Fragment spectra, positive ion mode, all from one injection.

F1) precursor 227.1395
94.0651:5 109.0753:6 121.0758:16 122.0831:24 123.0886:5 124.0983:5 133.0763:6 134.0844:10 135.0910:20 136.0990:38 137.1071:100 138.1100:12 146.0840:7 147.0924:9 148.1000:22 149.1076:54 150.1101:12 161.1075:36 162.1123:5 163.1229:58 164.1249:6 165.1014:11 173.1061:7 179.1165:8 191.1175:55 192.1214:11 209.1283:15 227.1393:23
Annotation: C11H19N2O3+; most likely C11H18N2O3 as [M+H]+. No structure assigned. Class: Diazines. RT 3.6 min.
Peak formulas, by exact mass: 94.0651 C6H8N+; 109.0753 C6H9N2+; 121.0758 C7H9N2+; 122.0831 C7H10N2+•; 133.0763 C8H9N2+; 134.0844 C8H10N2+•; 135.0910 C8H11N2+; 136.0990 C8H12N2+•; 137.1071 C8H13N2+; 147.0924 C9H11N2+; 148.1000 C9H12N2+•; 149.1076 C9H13N2+; 161.1075 C10H13N2+; 163.1229 C10H15N2+; 165.1014 C9H13N2O+; 173.1061 C11H13N2+; 179.1165 C10H15N2O+; 191.1175 C11H15N2O+; 209.1283 C11H17N2O2+; 227.1393 C11H19N2O3+ (precursor)

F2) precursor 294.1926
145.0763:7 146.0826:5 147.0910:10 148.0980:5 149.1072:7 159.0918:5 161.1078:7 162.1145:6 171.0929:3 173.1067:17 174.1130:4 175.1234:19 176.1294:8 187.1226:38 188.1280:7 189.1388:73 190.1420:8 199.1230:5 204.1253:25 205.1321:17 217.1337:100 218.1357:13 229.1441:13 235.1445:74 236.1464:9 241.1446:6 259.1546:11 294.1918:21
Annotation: The ion is best explained as C14H24N5O2+. RT 3.7 min.
Peak formulas, by exact mass: 145.0763 C9H9N2+; 147.0910 C9H11N2+; 149.1072 C9H13N2+; 159.0918 C10H11N2+; 161.1078 C10H13N2+; 173.1067 C11H13N2+; 175.1234 C11H15N2+; 187.1226 C12H15N2+; 189.1388 C12H17N2+; 199.1230 C13H15N2+; 204.1253 C10H14N5+; 217.1337 C13H17N2O+; 229.1441 C13H17N4+; 235.1445 C13H19N2O2+; 241.1446 C14H17N4+; 259.1546 C14H19N4O+; 294.1918 C14H24N5O2+ (precursor)

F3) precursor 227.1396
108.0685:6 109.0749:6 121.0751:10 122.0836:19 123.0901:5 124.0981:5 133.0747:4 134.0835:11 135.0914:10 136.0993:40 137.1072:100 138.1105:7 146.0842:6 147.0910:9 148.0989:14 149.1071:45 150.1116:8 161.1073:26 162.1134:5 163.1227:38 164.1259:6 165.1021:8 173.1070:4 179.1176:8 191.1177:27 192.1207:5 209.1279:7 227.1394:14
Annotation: C11H19N2O3+; most likely C11H18N2O3 as [M+H]+. No structure assigned. Class: Diazines. RT 3.6 min.
Peak formulas, by exact mass: 109.0749 C6H9N2+; 121.0751 C7H9N2+; 122.0836 C7H10N2+•; 133.0747 C8H9N2+; 134.0835 C8H10N2+•; 135.0914 C8H11N2+; 136.0993 C8H12N2+•; 137.1072 C8H13N2+; 147.0910 C9H11N2+; 148.0989 C9H12N2+•; 149.1071 C9H13N2+; 161.1073 C10H13N2+; 163.1227 C10H15N2+; 165.1021 C9H13N2O+; 173.1070 C11H13N2+; 179.1176 C10H15N2O+; 191.1177 C11H15N2O+; 209.1279 C11H17N2O2+; 227.1394 C11H19N2O3+ (precursor)

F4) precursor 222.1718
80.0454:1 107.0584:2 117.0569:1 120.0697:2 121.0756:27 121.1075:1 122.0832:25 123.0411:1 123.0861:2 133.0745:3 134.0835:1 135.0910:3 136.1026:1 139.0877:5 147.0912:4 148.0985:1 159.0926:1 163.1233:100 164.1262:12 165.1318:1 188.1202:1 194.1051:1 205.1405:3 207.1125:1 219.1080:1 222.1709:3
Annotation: C11H20N5+; most likely C11H19N5 as [M+H]+. No structure assigned. Class: Diazines. RT 3.7 min.
Peak formulas, by exact mass: 121.0756 C7H9N2+; 122.0832 C7H10N2+•; 163.1233 C10H15N2+; 222.1709 C11H20N5+ (precursor)

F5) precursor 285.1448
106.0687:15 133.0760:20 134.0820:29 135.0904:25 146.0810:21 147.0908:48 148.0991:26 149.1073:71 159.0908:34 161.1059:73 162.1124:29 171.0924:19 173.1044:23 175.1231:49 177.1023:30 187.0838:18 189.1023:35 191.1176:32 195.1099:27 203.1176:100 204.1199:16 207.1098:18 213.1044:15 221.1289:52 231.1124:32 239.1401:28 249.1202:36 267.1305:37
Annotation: C13H21N2O5+; most likely C13H20N2O5 as [M+H]+. No structure assigned. RT 3.6 min.
Peak formulas, by exact mass: 133.0760 C8H9N2+; 134.0820 C5H12NO3+; 135.0904 C8H11N2+; 146.0810 C6H12NO3+; 147.0908 C9H11N2+; 148.0991 C9H12N2+•; 149.1073 C9H13N2+; 159.0908 C10H11N2+; 162.1124 C7H16NO3+; 171.0924 C11H11N2+; 175.1231 C11H15N2+; 177.1023 C10H13N2O+; 189.1023 C11H13N2O+; 191.1176 C11H15N2O+; 203.1176 C12H15N2O+; 221.1289 C12H17N2O2+; 231.1124 C13H15N2O2+; 239.1401 C12H19N2O3+

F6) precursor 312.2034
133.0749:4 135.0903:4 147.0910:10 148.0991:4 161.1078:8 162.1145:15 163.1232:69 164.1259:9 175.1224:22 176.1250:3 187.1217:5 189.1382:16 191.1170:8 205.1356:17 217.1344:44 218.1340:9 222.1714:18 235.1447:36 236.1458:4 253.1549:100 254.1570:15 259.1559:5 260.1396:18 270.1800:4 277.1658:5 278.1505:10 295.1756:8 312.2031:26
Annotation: Ion formula probably C14H26N5O3+. RT 2.2 min.
Peak formulas, by exact mass: 147.0910 C9H11N2+; 161.1078 C10H13N2+; 162.1145 C10H14N2+•; 163.1232 C10H15N2+; 175.1224 C11H15N2+; 187.1217 C12H15N2+; 189.1382 C12H17N2+; 191.1170 C11H15N2O+; 217.1344 C13H17N2O+; 222.1714 C11H20N5+; 235.1447 C13H19N2O2+; 253.1549 C13H21N2O3+; 259.1559 C14H19N4O+; 277.1658 C14H21N4O2+; 295.1756 C14H23N4O3+; 312.2031 C14H26N5O3+ (precursor)

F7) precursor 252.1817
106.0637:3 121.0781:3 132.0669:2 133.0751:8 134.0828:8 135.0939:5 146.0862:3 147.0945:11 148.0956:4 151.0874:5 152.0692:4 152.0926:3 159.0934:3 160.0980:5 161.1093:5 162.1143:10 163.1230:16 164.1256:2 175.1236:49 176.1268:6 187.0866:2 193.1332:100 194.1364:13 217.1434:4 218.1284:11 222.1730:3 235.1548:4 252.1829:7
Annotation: C12H22N5O+; most likely C12H21N5O as [M+H]+. No structure assigned. RT 3.4 min.
Peak formulas, by exact mass: 133.0751 C8H9N2+; 151.0874 C8H11N2O+; 162.1143 C10H14N2+•; 163.1230 C10H15N2+; 175.1236 C11H15N2+; 193.1332 C11H17N2O+; 235.1548 C12H19N4O+; 252.1829 C12H22N5O+ (precursor)

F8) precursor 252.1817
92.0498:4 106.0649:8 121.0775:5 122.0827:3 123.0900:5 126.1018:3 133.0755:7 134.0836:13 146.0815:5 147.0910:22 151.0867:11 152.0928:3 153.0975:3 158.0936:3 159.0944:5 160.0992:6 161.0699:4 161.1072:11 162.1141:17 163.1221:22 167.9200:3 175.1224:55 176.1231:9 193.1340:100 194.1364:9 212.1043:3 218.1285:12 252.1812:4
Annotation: C12H22N5O+; most likely C12H21N5O as [M+H]+. No structure assigned. RT 3.4 min.
Peak formulas, by exact mass: 92.0498 C6H6N+; 106.0649 C7H8N+; 133.0755 C8H9N2+; 134.0836 C8H10N2+•; 147.0910 C9H11N2+; 151.0867 C8H11N2O+; 161.1072 C10H13N2+; 162.1141 C10H14N2+•; 163.1221 C10H15N2+; 175.1224 C11H15N2+; 193.1340 C11H17N2O+; 252.1812 C12H22N5O+ (precursor)

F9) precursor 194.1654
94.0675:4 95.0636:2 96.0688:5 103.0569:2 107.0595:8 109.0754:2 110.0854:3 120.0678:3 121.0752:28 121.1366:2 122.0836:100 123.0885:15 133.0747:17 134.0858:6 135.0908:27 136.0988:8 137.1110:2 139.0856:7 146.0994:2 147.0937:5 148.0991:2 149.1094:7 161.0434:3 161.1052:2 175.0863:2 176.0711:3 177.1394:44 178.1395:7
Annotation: C11H20N3+; most likely C11H19N3 as [M+H]+. No structure assigned. RT 3.3 min.
Peak formulas, by exact mass: 107.0595 C6H7N2+; 121.0752 C7H9N2+; 122.0836 C7H10N2+•; 135.0908 C8H11N2+; 177.1394 C11H17N2+

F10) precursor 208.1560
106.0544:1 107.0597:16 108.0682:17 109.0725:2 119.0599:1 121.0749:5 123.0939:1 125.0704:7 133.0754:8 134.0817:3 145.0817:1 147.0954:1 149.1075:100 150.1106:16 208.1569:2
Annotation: C10H18N5+; most likely C10H17N5 as [M+H]+. No structure assigned. RT 2.7 min.
Peak formulas, by exact mass: 107.0597 C6H7N2+; 108.0682 C6H8N2+•; 121.0749 C7H9N2+; 133.0754 C8H9N2+; 149.1075 C9H13N2+; 208.1569 C10H18N5+ (precursor)

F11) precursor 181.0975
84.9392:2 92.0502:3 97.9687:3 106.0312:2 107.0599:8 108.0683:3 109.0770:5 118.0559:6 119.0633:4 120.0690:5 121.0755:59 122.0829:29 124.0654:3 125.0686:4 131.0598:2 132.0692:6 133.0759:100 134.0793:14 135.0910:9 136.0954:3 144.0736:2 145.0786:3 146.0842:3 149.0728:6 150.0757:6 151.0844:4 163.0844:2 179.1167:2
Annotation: The ion is C9H13N2O2+. RT 2.3 min.
Peak formulas, by exact mass: 107.0599 C6H7N2+; 109.0770 C6H9N2+; 121.0755 C7H9N2+; 122.0829 C7H10N2+•; 133.0759 C8H9N2+; 135.0910 C8H11N2+

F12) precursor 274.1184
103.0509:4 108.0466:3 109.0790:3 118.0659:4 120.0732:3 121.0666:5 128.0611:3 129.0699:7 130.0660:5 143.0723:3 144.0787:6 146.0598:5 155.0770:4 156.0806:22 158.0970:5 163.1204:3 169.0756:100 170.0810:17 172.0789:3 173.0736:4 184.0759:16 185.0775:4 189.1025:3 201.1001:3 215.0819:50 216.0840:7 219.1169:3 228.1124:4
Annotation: The ion is C14H16N3O3+. RT 3.5 min.
Peak formulas, by exact mass: 103.0509 C3H7N2O2+; 118.0659 C8H8N+; 129.0699 C10H9+; 130.0660 C9H8N+; 146.0598 C9H8NO+; 156.0806 C11H10N+; 158.0970 C11H12N+; 169.0756 C11H9N2+; 184.0759 C12H10NO+; 215.0819 C12H11N2O2+; 228.1124 C13H14N3O+

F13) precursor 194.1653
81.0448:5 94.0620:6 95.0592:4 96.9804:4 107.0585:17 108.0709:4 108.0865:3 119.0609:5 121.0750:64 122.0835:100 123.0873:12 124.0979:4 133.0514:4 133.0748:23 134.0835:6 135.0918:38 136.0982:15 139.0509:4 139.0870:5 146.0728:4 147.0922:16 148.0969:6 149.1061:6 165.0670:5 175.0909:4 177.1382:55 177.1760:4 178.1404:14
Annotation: C11H20N3+; most likely C11H19N3 as [M+H]+. No structure assigned. RT 3.3 min.
Peak formulas, by exact mass: 81.0448 C4H5N2+; 121.0750 C7H9N2+; 122.0835 C7H10N2+•; 135.0918 C8H11N2+; 136.0982 C8H12N2+•; 149.1061 C9H13N2+; 177.1382 C11H17N2+

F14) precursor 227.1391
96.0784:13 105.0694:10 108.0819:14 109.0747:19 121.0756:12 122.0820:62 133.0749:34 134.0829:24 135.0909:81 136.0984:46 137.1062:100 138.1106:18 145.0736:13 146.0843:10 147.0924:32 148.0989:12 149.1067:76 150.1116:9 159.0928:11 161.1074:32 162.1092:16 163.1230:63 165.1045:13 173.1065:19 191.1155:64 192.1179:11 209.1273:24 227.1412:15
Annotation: C11H19N2O3+; most likely C11H18N2O3 as [M+H]+. No structure assigned. Class: Diazines. RT 2.9 min.
Peak formulas, by exact mass: 105.0694 C8H9+; 108.0819 C7H10N+; 109.0747 C6H9N2+; 121.0756 C7H9N2+; 122.0820 C4H12NO3+; 133.0749 C8H9N2+; 134.0829 C8H10N2+•; 135.0909 C8H11N2+; 136.0984 C8H12N2+•; 137.1062 C8H13N2+; 146.0843 C9H10N2+•; 147.0924 C9H11N2+; 148.0989 C9H12N2+•; 149.1067 C9H13N2+; 161.1074 C10H13N2+; 163.1230 C10H15N2+; 173.1065 C11H13N2+; 209.1273 C11H17N2O2+; 227.1412 C11H19N2O3+ (precursor)

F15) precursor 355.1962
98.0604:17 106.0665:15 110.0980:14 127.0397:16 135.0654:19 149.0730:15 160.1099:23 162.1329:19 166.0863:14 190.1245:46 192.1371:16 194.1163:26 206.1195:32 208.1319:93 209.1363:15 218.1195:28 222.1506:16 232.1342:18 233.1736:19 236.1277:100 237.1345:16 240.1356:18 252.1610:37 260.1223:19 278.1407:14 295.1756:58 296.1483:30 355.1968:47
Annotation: No annotation. RT 3.8 min.

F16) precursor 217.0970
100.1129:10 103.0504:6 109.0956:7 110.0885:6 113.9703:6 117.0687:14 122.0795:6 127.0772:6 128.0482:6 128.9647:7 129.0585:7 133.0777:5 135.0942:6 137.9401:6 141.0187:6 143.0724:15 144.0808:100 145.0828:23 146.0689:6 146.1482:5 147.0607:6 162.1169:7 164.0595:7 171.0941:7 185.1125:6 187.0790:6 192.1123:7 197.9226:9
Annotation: C12H13N2O2+; most likely C12H12N2O2 as [M+H]+. No structure assigned. Class: Indoles and derivatives. RT 3.1 min.
Peak formulas, by exact mass: 103.0504 C3H7N2O2+; 117.0687 C9H9+; 128.0482 C9H6N+; 143.0724 C10H9N+•; 144.0808 C10H10N+

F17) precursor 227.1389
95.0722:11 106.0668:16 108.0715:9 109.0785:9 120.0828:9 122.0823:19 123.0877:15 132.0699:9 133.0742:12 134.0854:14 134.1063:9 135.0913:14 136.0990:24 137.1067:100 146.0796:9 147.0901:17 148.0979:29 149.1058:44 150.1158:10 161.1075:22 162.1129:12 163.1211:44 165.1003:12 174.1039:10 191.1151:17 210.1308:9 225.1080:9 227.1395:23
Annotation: C11H19N2O3+; most likely C11H18N2O3 as [M+H]+. No structure assigned. Class: Diazines. RT 3.6 min.
Peak formulas, by exact mass: 122.0823 C4H12NO3+; 135.0913 C8H11N2+; 136.0990 C8H12N2+•; 137.1067 C8H13N2+; 148.0979 C6H14NO3+; 150.1158 C9H14N2+•; 161.1075 C10H13N2+; 162.1129 C7H16NO3+; 227.1395 C11H19N2O3+ (precursor)

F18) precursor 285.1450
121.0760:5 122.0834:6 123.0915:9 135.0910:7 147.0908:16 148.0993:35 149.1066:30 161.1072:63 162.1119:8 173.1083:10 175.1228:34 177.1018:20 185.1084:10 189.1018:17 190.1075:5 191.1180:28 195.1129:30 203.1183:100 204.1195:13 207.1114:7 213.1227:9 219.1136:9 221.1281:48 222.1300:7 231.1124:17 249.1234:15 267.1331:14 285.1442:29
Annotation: C13H21N2O5+; most likely C13H20N2O5 as [M+H]+. No structure assigned. RT 3.6 min.
Peak formulas, by exact mass: 121.0760 C7H9N2+; 123.0915 C7H11N2+; 135.0910 C8H11N2+; 147.0908 C9H11N2+; 148.0993 C9H12N2+•; 149.1066 C9H13N2+; 161.1072 C10H13N2+; 173.1083 C11H13N2+; 175.1228 C11H15N2+; 177.1018 C10H13N2O+; 185.1084 C12H13N2+; 189.1018 C11H13N2O+; 191.1180 C11H15N2O+; 195.1129 C10H15N2O2+; 203.1183 C12H15N2O+; 207.1114 C11H15N2O2+; 213.1227 C10H17N2O3+; 219.1136 C12H15N2O2+; 221.1281 C12H17N2O2+; 231.1124 C13H15N2O2+; 249.1234 C13H17N2O3+; 267.1331 C13H19N2O4+; 285.1442 C13H21N2O5+ (precursor)

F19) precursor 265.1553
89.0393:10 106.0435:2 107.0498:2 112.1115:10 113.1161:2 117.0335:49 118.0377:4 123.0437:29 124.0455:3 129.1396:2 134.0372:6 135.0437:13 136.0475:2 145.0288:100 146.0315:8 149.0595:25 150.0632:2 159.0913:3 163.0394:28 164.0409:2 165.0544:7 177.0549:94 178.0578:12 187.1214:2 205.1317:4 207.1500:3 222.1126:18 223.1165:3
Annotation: [M+H]+ of C14H20N2O3. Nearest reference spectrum Feruloylputrescine, COc1cc(C=CC(=O)NCCCCN)ccc1O; the fit is partial, so an isomer is as likely. Belongs to Cinnamic acids and derivatives. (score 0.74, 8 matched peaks). RT 3.8 min.
Peak formulas, by exact mass: 89.0393 C7H5+; 117.0335 C8H5O+; 135.0437 C8H7O2+; 145.0288 C9H5O2+; 149.0595 C9H9O2+; 163.0394 C9H7O3+; 177.0549 C10H9O3+

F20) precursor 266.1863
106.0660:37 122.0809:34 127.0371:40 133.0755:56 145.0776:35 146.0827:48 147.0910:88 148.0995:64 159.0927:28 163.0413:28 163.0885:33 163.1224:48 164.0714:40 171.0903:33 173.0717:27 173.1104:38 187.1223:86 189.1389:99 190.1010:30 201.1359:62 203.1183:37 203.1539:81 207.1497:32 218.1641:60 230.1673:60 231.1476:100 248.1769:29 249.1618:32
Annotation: Ion formula probably C14H24N3O2+. RT 3.6 min.
Peak formulas, by exact mass: 106.0660 C7H8N+; 127.0371 C4H5N3O2+•; 133.0755 C8H9N2+; 146.0827 C9H10N2+•; 147.0910 C9H11N2+; 148.0995 C9H12N2+•; 163.1224 C10H15N2+; 164.0714 C9H10NO2+; 171.0903 C11H11N2+; 187.1223 C12H15N2+; 189.1389 C12H17N2+; 203.1183 C12H15N2O+; 203.1539 C13H19N2+; 207.1497 C12H19N2O+; 218.1641 C13H20N3+; 231.1476 C14H19N2O+; 248.1769 C14H22N3O+

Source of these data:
Organism: Solanum tuberosum
Acquired on: maXis Impact
Preparation in this study: Potato samples processed by six cooking methods, extracted, 5 ul injected on C18 reversed-phase UHPLC, Bruker maXis Impact, positive-mode LC-MS/MS.
Material: potato tuber
Method: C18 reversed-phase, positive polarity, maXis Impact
Strain: Atlantic
Flesh color: White
Treatment: Chips
Project: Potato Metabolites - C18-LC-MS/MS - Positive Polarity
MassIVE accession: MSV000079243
